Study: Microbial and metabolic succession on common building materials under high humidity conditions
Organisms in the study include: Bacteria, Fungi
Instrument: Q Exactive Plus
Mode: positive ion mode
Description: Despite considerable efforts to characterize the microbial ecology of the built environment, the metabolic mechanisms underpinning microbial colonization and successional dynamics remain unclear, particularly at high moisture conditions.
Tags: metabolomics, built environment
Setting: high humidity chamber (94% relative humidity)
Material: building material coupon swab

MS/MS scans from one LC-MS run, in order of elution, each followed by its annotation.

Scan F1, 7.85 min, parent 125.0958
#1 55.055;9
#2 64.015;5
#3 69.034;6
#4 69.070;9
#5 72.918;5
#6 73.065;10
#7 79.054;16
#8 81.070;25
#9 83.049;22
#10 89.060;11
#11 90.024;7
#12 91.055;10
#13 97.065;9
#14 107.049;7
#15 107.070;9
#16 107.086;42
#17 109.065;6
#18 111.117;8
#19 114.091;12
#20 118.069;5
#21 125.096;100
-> Composition C8H13O+; not identified further.
Annotated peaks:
125.096 C8H13O+ (precursor)
109.065 C7H9O+ (loss of CH4)
107.086 C8H11+ (loss of H2O)
97.065 C6H9O+ (loss of C2H4)
91.055 C7H7+ (loss of CH6O)
83.049 C5H7O+ (loss of C3H6)
81.070 C6H9+ (loss of C2H4O)
79.054 C6H7+ (loss of C2H6O)
73.065 C4H9O+ (loss of C4H4)
69.070 C5H9+ (loss of C3H4O)
69.034 C4H5O+ (loss of C4H8)
55.055 C4H7+ (loss of C4H6O)

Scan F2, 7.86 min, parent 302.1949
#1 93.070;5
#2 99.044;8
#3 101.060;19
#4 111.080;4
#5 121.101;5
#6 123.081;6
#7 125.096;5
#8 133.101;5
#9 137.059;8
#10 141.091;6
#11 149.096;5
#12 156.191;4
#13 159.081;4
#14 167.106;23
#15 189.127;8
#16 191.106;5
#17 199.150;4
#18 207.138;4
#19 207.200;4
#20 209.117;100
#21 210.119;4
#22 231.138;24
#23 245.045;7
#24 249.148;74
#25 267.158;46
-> Likely formula C15H24O5 ([M+NH4]+, ion C15H28NO5+).
Annotated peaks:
267.158 C15H23O4+ (loss of H2O + NH3)
249.148 C15H21O3+ (loss of 2 H2O + NH3)
231.138 C15H19O2+ (loss of H9NO3)
209.117 C12H17O3+ (loss of C3H11NO2)
207.138 C13H19O2+ (loss of C2H9NO3)
191.106 C12H15O2+ (loss of C3H13NO3)
189.127 C13H17O+ (loss of C2H11NO4)
167.106 C10H15O2+ (loss of C5H13NO3)
149.096 C10H13O+ (loss of C5H15NO4)
141.091 C8H13O2+ (loss of C7H15NO3)
137.059 C8H9O2+ (loss of C7H19NO3)
133.101 C10H13+ (loss of C5H15NO5)
125.096 C8H13O+ (loss of C7H15NO4)
123.081 C8H11O+ (loss of C7H17NO4)
121.101 C9H13+ (loss of C6H15NO5)
111.080 C7H11O+ (loss of C8H17NO4)
101.060 C5H9O2+
99.044 C5H7O2+
93.070 C7H9+

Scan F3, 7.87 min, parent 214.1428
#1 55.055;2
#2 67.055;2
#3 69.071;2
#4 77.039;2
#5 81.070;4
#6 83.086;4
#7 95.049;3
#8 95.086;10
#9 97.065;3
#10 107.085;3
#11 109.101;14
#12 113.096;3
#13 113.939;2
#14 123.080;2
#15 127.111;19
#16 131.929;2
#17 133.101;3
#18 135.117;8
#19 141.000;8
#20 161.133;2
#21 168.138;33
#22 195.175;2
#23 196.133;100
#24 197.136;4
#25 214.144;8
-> Composition C11H20NO3+; not identified further.
Annotated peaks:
214.144 C11H20NO3+ (precursor)
196.133 C11H18NO2+ (loss of H2O)
168.138 C10H18NO+ (loss of CH2O2)
135.117 C10H15+ (loss of CH5NO3)
127.111 C8H15O+ (loss of C3H5NO2)
109.101 C8H13+ (loss of C3H7NO3)
95.086 C7H11+ (loss of C4H9NO3)
